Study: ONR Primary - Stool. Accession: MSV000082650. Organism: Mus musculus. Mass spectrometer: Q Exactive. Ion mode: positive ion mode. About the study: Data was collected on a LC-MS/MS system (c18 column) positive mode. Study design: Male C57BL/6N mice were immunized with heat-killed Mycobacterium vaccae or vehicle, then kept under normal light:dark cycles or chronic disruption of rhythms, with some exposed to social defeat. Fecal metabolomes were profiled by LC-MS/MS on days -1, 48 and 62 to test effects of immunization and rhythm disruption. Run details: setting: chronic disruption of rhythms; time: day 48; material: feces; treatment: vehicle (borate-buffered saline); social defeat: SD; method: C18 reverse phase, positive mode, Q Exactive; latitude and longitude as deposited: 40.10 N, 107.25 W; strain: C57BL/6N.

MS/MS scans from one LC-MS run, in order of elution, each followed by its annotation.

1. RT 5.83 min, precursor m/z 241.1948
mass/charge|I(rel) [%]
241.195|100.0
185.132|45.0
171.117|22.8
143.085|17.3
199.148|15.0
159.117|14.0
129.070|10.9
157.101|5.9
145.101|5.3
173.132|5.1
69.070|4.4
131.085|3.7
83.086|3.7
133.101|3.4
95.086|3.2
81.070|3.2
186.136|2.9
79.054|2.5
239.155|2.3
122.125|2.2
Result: Composition C18H25+; not identified further. Confidence 1.00.
Assigned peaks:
69.070 = C5H9+
79.054 = C6H7+
81.070 = C6H9+
83.086 = C6H11+
95.086 = C7H11+
129.070 = C10H9+
131.085 = C10H11+
133.101 = C10H13+
143.085 = C11H11+ loss of C7H14
145.101 = C11H13+ loss of C7H12
157.101 = C12H13+ loss of C6H12
159.117 = C12H15+ loss of C6H10
171.117 = C13H15+ loss of C5H10
173.132 = C13H17+ loss of C5H8
185.132 = C14H17+ loss of C4H8
199.148 = C15H19+ loss of C3H6
241.195 = C18H25+ (precursor)

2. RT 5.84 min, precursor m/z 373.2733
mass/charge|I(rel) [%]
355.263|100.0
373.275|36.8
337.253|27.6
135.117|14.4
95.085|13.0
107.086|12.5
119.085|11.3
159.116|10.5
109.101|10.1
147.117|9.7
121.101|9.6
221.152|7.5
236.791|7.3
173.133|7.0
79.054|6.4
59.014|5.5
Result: Composition C24H37O3+; not identified further. Likely class: Steroids and steroid derivatives. May be an in-source fragment. Confidence 0.98.
Assigned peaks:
79.054 = C6H7+
95.085 = C7H11+
107.086 = C8H11+
109.101 = C8H13+
119.085 = C9H11+
121.101 = C9H13+
135.117 = C10H15+
147.117 = C11H15+
159.116 = C12H15+
173.133 = C13H17+
337.253 = C24H33O+ loss of 2 H2O
355.263 = C24H35O2+ loss of H2O
373.275 = C24H37O3+ (precursor)

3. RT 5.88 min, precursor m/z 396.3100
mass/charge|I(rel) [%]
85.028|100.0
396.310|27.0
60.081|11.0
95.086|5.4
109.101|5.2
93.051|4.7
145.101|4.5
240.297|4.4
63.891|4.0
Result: Composition C23H42NO4+; not identified further. Likely class: Fatty Acyls. Confidence 1.00.
Assigned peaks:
60.081 = C3H10N+
85.028 = C4H5O2+
95.086 = C7H11+
109.101 = C8H13+
145.101 = C11H13+
396.310 = C23H42NO4+ (precursor)

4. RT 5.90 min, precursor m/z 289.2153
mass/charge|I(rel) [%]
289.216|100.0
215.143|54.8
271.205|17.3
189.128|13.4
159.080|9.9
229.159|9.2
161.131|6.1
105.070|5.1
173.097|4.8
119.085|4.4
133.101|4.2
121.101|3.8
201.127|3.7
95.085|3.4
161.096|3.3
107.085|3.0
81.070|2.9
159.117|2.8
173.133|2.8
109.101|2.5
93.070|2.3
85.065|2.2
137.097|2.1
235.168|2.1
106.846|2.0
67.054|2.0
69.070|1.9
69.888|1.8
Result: Composition C19H29O2+; not identified further. Confidence 1.00.
Assigned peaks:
81.070 = C6H9+
85.065 = C5H9O+
93.070 = C7H9+
95.085 = C7H11+
105.070 = C8H9+
107.085 = C8H11+
109.101 = C8H13+
119.085 = C9H11+
121.101 = C9H13+
133.101 = C10H13+
159.080 = C11H11O+
159.117 = C12H15+
161.096 = C11H13O+
161.131 = C12H17+
173.097 = C12H13O+
173.133 = C13H17+
189.128 = C13H17O+
201.127 = C14H17O+ loss of C5H12O
215.143 = C15H19O+ loss of C4H10O
229.159 = C16H21O+ loss of C3H8O
271.205 = C19H27O+ loss of H2O
289.216 = C19H29O2+ (precursor)

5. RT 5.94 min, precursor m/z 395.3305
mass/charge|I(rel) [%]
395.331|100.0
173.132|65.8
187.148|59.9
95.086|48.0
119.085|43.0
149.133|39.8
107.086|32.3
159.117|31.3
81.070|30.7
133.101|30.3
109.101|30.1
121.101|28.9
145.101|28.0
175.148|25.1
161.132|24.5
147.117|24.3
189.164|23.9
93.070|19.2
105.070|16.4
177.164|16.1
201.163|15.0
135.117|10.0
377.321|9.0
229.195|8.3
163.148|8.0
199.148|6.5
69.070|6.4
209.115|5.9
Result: Composition C28H43O+; not identified further. Confidence 0.97.
Assigned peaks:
69.070 = C5H9+
81.070 = C6H9+
93.070 = C7H9+
95.086 = C7H11+
105.070 = C8H9+
107.086 = C8H11+
109.101 = C8H13+
119.085 = C9H11+
121.101 = C9H13+
133.101 = C10H13+
135.117 = C10H15+
145.101 = C11H13+
147.117 = C11H15+
149.133 = C11H17+
159.117 = C12H15+
161.132 = C12H17+
163.148 = C12H19+
173.132 = C13H17+
175.148 = C13H19+
177.164 = C13H21+
187.148 = C14H19+
189.164 = C14H21+
199.148 = C15H19+
201.163 = C15H21+
229.195 = C17H25+
377.321 = C28H41+ loss of H2O
395.331 = C28H43O+ (precursor)

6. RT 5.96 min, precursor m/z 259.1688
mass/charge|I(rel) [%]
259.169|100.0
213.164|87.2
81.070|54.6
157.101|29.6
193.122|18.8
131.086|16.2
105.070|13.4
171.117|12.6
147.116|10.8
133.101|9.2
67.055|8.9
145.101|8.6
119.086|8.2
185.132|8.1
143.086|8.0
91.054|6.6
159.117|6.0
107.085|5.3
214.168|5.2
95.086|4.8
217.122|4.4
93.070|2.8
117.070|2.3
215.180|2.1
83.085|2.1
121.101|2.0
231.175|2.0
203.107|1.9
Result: Composition C17H23O2+; not identified further. Confidence 1.00.
Assigned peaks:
67.055 = C5H7+
81.070 = C6H9+
91.054 = C7H7+
95.086 = C7H11+
105.070 = C8H9+
107.085 = C8H11+
119.086 = C9H11+
131.086 = C10H11+
133.101 = C10H13+
143.086 = C11H11+
145.101 = C11H13+
147.116 = C11H15+
157.101 = C12H13+
159.117 = C12H15+
171.117 = C13H15+ loss of C4H8O2
185.132 = C14H17+ loss of C3H6O2
193.122 = C12H17O2+ loss of C5H6
213.164 = C16H21+ loss of CH2O2
217.122 = C14H17O2+ loss of C3H6
259.169 = C17H23O2+ (precursor)
Structure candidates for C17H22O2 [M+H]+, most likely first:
CC1(C(=O)O)CCCC2(C)c3ccccc3CCC12: 14%
not listed: 86%

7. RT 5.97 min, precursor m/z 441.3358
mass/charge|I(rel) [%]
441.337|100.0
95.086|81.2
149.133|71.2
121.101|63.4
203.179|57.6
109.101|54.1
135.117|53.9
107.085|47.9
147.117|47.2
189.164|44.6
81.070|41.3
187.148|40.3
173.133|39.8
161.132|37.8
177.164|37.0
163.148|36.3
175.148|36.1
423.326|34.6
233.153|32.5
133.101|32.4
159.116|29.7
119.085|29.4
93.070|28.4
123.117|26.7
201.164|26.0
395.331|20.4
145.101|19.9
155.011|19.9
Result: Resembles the [M+H-2H2O]+ spectrum of Obeticholic acid (CCC1C(O)C2C3CCC(C(C)CCC(=O)O)C3(C)CCC2C2(C)CCC(O)CC12, m/z 385.3101); the precursor differs by +C3H4O. Ion formula C29H45O3+. The link is tentative.
Assigned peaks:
81.070 = C6H9+
93.070 = C7H9+
95.086 = C7H11+
107.085 = C8H11+
109.101 = C8H13+
119.085 = C9H11+
121.101 = C9H13+
123.117 = C9H15+
133.101 = C10H13+
135.117 = C10H15+
145.101 = C11H13+
147.117 = C11H15+
149.133 = C11H17+
159.116 = C12H15+
161.132 = C12H17+
163.148 = C12H19+
173.133 = C13H17+
175.148 = C13H19+
177.164 = C13H21+
187.148 = C14H19+
189.164 = C14H21+
201.164 = C15H21+
203.179 = C15H23+
233.153 = C15H21O2+
441.337 = C29H45O3+ (precursor)

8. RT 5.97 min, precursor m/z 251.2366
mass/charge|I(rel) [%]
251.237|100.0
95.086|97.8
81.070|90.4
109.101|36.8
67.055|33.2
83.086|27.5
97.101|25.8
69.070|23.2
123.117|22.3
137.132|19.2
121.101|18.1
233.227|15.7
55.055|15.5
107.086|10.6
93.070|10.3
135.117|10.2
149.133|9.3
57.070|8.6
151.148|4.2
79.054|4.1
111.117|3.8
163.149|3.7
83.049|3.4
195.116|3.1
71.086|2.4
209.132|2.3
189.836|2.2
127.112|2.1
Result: Composition C17H31O+; not identified further. Confidence 1.00.
Assigned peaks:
55.055 = C4H7+
57.070 = C4H9+
67.055 = C5H7+
69.070 = C5H9+
79.054 = C6H7+
81.070 = C6H9+
83.086 = C6H11+
93.070 = C7H9+
95.086 = C7H11+
97.101 = C7H13+
107.086 = C8H11+
109.101 = C8H13+
121.101 = C9H13+
123.117 = C9H15+
135.117 = C10H15+
137.132 = C10H17+
149.133 = C11H17+
151.148 = C11H19+
233.227 = C17H29+ loss of H2O
251.237 = C17H31O+ (precursor)

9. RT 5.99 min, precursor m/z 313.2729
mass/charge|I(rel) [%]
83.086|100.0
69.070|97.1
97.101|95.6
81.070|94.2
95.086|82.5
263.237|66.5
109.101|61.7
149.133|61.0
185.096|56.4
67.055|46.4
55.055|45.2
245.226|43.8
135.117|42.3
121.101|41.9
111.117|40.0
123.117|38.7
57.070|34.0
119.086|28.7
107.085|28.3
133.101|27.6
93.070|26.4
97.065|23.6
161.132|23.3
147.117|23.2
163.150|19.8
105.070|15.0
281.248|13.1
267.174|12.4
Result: Composition C19H37O3+; not identified further. Likely class: Fatty Acyls. Confidence 1.00.
Assigned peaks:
55.055 = C4H7+
57.070 = C4H9+
67.055 = C5H7+
69.070 = C5H9+
81.070 = C6H9+
83.086 = C6H11+
93.070 = C7H9+
95.086 = C7H11+
97.065 = C6H9O+
97.101 = C7H13+
105.070 = C8H9+
107.085 = C8H11+
109.101 = C8H13+
111.117 = C8H15+
119.086 = C9H11+
121.101 = C9H13+
123.117 = C9H15+
133.101 = C10H13+
135.117 = C10H15+
147.117 = C11H15+
149.133 = C11H17+
161.132 = C12H17+
245.226 = C18H29+ loss of CH8O3
263.237 = C18H31O+ loss of CH6O2
281.248 = C18H33O2+ loss of CH4O

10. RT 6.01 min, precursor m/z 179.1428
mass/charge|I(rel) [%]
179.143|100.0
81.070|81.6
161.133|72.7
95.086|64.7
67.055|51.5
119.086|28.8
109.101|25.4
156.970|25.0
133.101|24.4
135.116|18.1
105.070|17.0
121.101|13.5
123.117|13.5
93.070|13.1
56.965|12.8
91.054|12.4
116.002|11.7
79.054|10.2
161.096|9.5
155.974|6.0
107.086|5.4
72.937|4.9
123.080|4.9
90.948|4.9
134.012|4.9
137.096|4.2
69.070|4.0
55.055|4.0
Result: Composition C12H19O+; not identified further. Confidence 1.00.
Assigned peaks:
55.055 = C4H7+
67.055 = C5H7+
69.070 = C5H9+
79.054 = C6H7+
81.070 = C6H9+ loss of C6H10O
91.054 = C7H7+ loss of C5H12O
93.070 = C7H9+ loss of C5H10O
95.086 = C7H11+ loss of C5H8O
105.070 = C8H9+ loss of C4H10O
107.086 = C8H11+ loss of C4H8O
109.101 = C8H13+ loss of C4H6O
119.086 = C9H11+ loss of C3H8O
121.101 = C9H13+ loss of C3H6O
123.080 = C8H11O+ loss of C4H8
123.117 = C9H15+ loss of C3H4O
133.101 = C10H13+ loss of C2H6O
135.116 = C10H15+ loss of C2H4O
137.096 = C9H13O+ loss of C3H6
161.133 = C12H17+ loss of H2O
179.143 = C12H19O+ (precursor)

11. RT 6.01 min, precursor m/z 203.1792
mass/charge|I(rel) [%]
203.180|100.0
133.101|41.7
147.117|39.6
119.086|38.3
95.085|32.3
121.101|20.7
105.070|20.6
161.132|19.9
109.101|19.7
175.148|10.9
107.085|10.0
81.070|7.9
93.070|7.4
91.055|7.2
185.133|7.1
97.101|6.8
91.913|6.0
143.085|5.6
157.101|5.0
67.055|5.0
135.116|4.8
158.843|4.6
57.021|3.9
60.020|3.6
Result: Composition C15H23+; not identified further. Confidence 1.00.
Assigned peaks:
67.055 = C5H7+
81.070 = C6H9+
91.055 = C7H7+
93.070 = C7H9+
95.085 = C7H11+
97.101 = C7H13+
105.070 = C8H9+ loss of C7H14
107.085 = C8H11+ loss of C7H12
109.101 = C8H13+ loss of C7H10
119.086 = C9H11+ loss of C6H12
121.101 = C9H13+ loss of C6H10
133.101 = C10H13+ loss of C5H10
135.116 = C10H15+ loss of C5H8
147.117 = C11H15+ loss of C4H8
161.132 = C12H17+ loss of C3H6
175.148 = C13H19+ loss of C2H4
203.180 = C15H23+ (precursor)

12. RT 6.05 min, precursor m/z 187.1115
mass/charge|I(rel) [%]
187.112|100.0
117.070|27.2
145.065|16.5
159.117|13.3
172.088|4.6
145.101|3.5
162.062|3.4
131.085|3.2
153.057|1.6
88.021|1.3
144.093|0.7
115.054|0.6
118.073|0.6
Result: Composition C13H15O+; not identified further. Confidence 1.00.
Assigned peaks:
117.070 = C9H9+ loss of C4H6O
131.085 = C10H11+ loss of C3H4O
145.065 = C10H9O+ loss of C3H6
145.101 = C11H13+ loss of C2H2O
159.117 = C12H15+ loss of CO
172.088 = C12H12O+•
187.112 = C13H15O+ (precursor)

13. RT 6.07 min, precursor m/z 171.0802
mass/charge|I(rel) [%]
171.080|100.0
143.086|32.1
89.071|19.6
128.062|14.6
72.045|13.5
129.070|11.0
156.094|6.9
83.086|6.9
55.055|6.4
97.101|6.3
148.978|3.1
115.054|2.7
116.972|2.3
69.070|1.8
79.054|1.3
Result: Composition C12H11O+; not identified further. Confidence 1.00.
Assigned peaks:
55.055 = C4H7+
115.054 = C9H7+ loss of C3H4O
128.062 = C10H8+•
129.070 = C10H9+ loss of C2H2O
143.086 = C11H11+ loss of CO
171.080 = C12H11O+ (precursor)

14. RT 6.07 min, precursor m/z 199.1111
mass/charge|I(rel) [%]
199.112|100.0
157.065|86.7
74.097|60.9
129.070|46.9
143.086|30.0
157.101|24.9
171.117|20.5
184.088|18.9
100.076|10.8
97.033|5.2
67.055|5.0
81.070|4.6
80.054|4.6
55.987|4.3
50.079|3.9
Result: Composition C14H15O+; not identified further. Confidence 0.95.
Assigned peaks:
67.055 = C5H7+
81.070 = C6H9+
129.070 = C10H9+ loss of C4H6O
143.086 = C11H11+ loss of C3H4O
157.065 = C11H9O+ loss of C3H6
157.101 = C12H13+ loss of C2H2O
171.117 = C13H15+ loss of CO
184.088 = C13H12O+•
199.112 = C14H15O+ (precursor)

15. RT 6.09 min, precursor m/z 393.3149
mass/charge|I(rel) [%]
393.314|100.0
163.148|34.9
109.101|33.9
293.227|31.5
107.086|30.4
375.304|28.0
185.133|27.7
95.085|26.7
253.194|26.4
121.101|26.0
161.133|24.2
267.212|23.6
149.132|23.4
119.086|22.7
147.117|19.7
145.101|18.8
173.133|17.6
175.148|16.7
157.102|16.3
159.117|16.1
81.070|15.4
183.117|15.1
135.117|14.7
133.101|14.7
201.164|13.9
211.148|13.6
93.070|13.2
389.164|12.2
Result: Composition C28H41O+; not identified further. Confidence 0.90.
Assigned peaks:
81.070 = C6H9+
93.070 = C7H9+
95.085 = C7H11+
107.086 = C8H11+
109.101 = C8H13+
119.086 = C9H11+
121.101 = C9H13+
133.101 = C10H13+
135.117 = C10H15+
145.101 = C11H13+
147.117 = C11H15+
149.132 = C11H17+
157.102 = C12H13+
159.117 = C12H15+
161.133 = C12H17+
163.148 = C12H19+
173.133 = C13H17+
175.148 = C13H19+
183.117 = C14H15+
185.133 = C14H17+
201.164 = C15H21+
211.148 = C16H19+
253.194 = C19H25+
267.212 = C20H27+
293.227 = C22H29+
375.304 = C28H39+ loss of H2O
393.314 = C28H41O+ (precursor)

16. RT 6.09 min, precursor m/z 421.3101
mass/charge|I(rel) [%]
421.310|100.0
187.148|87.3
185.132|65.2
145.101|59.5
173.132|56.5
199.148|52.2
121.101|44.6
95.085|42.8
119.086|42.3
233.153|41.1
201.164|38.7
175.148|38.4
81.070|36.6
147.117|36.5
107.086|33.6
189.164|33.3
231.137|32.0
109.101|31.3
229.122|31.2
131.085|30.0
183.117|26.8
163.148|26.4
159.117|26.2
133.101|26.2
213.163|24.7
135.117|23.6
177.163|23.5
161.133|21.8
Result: Composition C29H41O2+; not identified further. Confidence 0.99.
Assigned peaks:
81.070 = C6H9+
95.085 = C7H11+
107.086 = C8H11+
109.101 = C8H13+
119.086 = C9H11+
121.101 = C9H13+
131.085 = C10H11+
133.101 = C10H13+
135.117 = C10H15+
145.101 = C11H13+
147.117 = C11H15+
159.117 = C12H15+
161.133 = C12H17+
163.148 = C12H19+
173.132 = C13H17+
175.148 = C13H19+
177.163 = C13H21+
183.117 = C14H15+
185.132 = C14H17+
187.148 = C14H19+
189.164 = C14H21+
199.148 = C15H19+
201.164 = C15H21+
213.163 = C16H21+
229.122 = C15H17O2+
231.137 = C15H19O2+
233.153 = C15H21O2+
421.310 = C29H41O2+ (precursor)

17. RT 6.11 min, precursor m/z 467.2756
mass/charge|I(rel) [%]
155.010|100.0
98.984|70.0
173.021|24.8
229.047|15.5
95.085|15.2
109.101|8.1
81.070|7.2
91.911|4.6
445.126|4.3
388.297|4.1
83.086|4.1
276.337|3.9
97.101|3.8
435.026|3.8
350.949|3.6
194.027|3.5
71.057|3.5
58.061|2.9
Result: Ion C22H44O8P+, likely [M+H]+ of C22H43O8P; structure open. Likely class: Glycerophospholipids. Confidence 0.93.
Assigned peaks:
81.070 = C6H9+
83.086 = C6H11+
95.085 = C7H11+
98.984 = H4O4P+
109.101 = C8H13+
155.010 = C3H8O5P+
173.021 = C3H10O6P+
229.047 = C6H14O7P+

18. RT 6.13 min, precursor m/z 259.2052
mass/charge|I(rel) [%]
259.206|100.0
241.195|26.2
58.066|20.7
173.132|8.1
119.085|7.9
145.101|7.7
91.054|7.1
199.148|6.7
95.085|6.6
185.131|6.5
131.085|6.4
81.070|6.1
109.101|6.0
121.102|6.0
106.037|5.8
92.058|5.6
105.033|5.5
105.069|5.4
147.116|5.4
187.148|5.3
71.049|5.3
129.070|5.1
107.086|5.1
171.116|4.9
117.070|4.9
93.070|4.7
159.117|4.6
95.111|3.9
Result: Composition C18H27O+; not identified further. Confidence 0.99.
Assigned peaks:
71.049 = C4H7O+
81.070 = C6H9+
91.054 = C7H7+
93.070 = C7H9+
95.085 = C7H11+
105.033 = C7H5O+
105.069 = C8H9+
107.086 = C8H11+
109.101 = C8H13+
117.070 = C9H9+
119.085 = C9H11+
121.102 = C9H13+
129.070 = C10H9+
131.085 = C10H11+
145.101 = C11H13+
147.116 = C11H15+
159.117 = C12H15+
171.116 = C13H15+ loss of C5H12O
173.132 = C13H17+ loss of C5H10O
187.148 = C14H19+ loss of C4H8O
199.148 = C15H19+ loss of C3H8O
241.195 = C18H25+ loss of H2O
259.206 = C18H27O+ (precursor)

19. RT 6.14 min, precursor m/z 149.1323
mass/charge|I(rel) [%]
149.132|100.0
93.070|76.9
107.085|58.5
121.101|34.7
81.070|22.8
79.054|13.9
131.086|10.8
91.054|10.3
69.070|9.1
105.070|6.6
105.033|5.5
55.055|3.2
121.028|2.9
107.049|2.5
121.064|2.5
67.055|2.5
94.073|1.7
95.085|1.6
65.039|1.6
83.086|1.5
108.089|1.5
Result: Composition C11H17+; not identified further. Confidence 1.00.
Assigned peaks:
55.055 = C4H7+ loss of C7H10
69.070 = C5H9+ loss of C6H8
79.054 = C6H7+ loss of C5H10
81.070 = C6H9+ loss of C5H8
91.054 = C7H7+ loss of C4H10
93.070 = C7H9+ loss of C4H8
105.070 = C8H9+ loss of C3H8
107.085 = C8H11+ loss of C3H6
121.101 = C9H13+ loss of C2H4
149.132 = C11H17+ (precursor)

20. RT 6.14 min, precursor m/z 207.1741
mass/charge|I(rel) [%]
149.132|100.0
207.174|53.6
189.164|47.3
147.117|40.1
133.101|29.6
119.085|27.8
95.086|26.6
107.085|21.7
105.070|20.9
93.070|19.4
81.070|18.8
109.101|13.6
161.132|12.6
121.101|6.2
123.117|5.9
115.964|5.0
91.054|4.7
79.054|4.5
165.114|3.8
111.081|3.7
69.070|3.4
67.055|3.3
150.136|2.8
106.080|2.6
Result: Composition C14H23O+; not identified further. Confidence 1.00.
Assigned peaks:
79.054 = C6H7+
81.070 = C6H9+
91.054 = C7H7+
93.070 = C7H9+
95.086 = C7H11+
105.070 = C8H9+
107.085 = C8H11+
109.101 = C8H13+ loss of C6H10O
119.085 = C9H11+ loss of C5H12O
121.101 = C9H13+ loss of C5H10O
123.117 = C9H15+ loss of C5H8O
133.101 = C10H13+ loss of C4H10O
147.117 = C11H15+ loss of C3H8O
149.132 = C11H17+ loss of C3H6O
161.132 = C12H17+ loss of C2H6O
189.164 = C14H21+ loss of H2O
207.174 = C14H23O+ (precursor)
Structure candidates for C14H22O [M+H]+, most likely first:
alpha-Irone, CC(=O)C=CC1C(C)=CCC(C)C1(C)C: 10%
not listed: 90%

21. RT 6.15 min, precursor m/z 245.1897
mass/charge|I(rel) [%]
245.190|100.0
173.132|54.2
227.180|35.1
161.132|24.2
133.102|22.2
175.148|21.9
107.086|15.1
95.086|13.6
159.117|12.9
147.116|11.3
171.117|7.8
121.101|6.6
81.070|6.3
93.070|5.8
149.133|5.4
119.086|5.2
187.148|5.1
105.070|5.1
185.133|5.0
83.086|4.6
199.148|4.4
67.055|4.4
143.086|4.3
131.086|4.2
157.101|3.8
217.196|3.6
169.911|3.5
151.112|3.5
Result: Composition C17H25O+; not identified further. Confidence 0.99.
Assigned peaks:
67.055 = C5H7+
81.070 = C6H9+
83.086 = C6H11+
93.070 = C7H9+
95.086 = C7H11+
105.070 = C8H9+
107.086 = C8H11+
119.086 = C9H11+
121.101 = C9H13+
131.086 = C10H11+
133.102 = C10H13+
143.086 = C11H11+
147.116 = C11H15+ loss of C6H10O
149.133 = C11H17+ loss of C6H8O
151.112 = C10H15O+ loss of C7H10
157.101 = C12H13+ loss of C5H12O
159.117 = C12H15+ loss of C5H10O
161.132 = C12H17+ loss of C5H8O
171.117 = C13H15+ loss of C4H10O
173.132 = C13H17+ loss of C4H8O
175.148 = C13H19+ loss of C4H6O
185.133 = C14H17+ loss of C3H8O
187.148 = C14H19+ loss of C3H6O
199.148 = C15H19+ loss of C2H6O
227.180 = C17H23+ loss of H2O
245.190 = C17H25O+ (precursor)
Structure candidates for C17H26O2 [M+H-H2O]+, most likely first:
CC1C(=O)CCC2(C)C3=CCCC(O)C3(C)CCC12: 13%
not listed: 87%

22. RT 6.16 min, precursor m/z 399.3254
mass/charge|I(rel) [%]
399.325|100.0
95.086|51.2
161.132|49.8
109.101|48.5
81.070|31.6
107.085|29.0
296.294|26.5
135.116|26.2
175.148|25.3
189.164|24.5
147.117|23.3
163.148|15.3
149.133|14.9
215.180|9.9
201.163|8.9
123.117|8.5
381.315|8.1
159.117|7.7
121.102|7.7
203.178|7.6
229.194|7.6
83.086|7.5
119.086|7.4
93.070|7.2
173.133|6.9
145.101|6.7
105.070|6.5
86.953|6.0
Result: Composition C27H43O2+; not identified further. Likely class: Steroids and steroid derivatives. Confidence 1.00.
Assigned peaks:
81.070 = C6H9+
83.086 = C6H11+
93.070 = C7H9+
95.086 = C7H11+
105.070 = C8H9+
107.085 = C8H11+
109.101 = C8H13+
119.086 = C9H11+
121.102 = C9H13+
123.117 = C9H15+
135.116 = C10H15+
145.101 = C11H13+
147.117 = C11H15+
149.133 = C11H17+
159.117 = C12H15+
161.132 = C12H17+
163.148 = C12H19+
173.133 = C13H17+
175.148 = C13H19+
189.164 = C14H21+
201.163 = C15H21+
215.180 = C16H23+
381.315 = C27H41O+ loss of H2O
399.325 = C27H43O2+ (precursor)
